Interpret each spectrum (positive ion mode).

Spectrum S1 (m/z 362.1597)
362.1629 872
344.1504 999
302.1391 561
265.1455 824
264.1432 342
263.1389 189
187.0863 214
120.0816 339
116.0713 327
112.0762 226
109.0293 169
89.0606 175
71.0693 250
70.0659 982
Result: Likely formula C19H23NO6 ([M+H]+, ion C19H24NO6+). Confidence 0.77. Elutes at 8.6 min.
Peak assignments: 70.0659: C4H8N+; 89.0606: C4H9O2+; 109.0293: C6H5O2+; 112.0762: C6H10NO+; 116.0713: C5H10NO2+; 120.0816: C8H10N+; 265.1455: C15H21O4+ loss of C4H3NO2; 302.1391: C17H20NO4+ loss of C2H4O2; 344.1504: C19H22NO5+ loss of H2O; 362.1629: precursor

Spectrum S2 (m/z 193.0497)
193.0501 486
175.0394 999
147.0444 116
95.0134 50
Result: Likely formula C10H8O4 ([M+H]+, ion C10H9O4+). Confidence 0.96. Elutes at 8.6 min.
Peak assignments: 95.0134: C5H3O2+ loss of C5H6O2; 147.0444: C9H7O2+ loss of CH2O2; 175.0394: C10H7O3+ loss of H2O; 193.0501: precursor
Possible structures for C10H8O4 [M+H]+ (probability): furan-2-yl-[5-(hydroxymethyl)furan-2-yl]methanone, O=C(c1ccco1)c1ccc(CO)o1 0.21; Furoin, O=C(c1ccco1)C(O)c1ccco1 0.07; other 0.72

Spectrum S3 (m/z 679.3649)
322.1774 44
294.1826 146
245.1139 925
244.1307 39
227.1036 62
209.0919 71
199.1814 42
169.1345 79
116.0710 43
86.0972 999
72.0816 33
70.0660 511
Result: Ion formula C32H51N6O10+; adduct and structure open. Class: Polypeptides. Confidence 0.96. Elutes at 8.6 min.
Peak assignments: 70.0660: C4H8N+; 86.0972: C5H12N+; 116.0710: C5H10NO2+; 169.1345: C9H17N2O+; 199.1814: C11H23N2O+; 227.1036: C10H15N2O4+; 245.1139: C10H17N2O5+; 294.1826: C15H24N3O3+; 322.1774: C16H24N3O4+

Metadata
Source given for the study: cereal vinegar sediment (food)
MS platform: Q Exactive HF-X
Sample: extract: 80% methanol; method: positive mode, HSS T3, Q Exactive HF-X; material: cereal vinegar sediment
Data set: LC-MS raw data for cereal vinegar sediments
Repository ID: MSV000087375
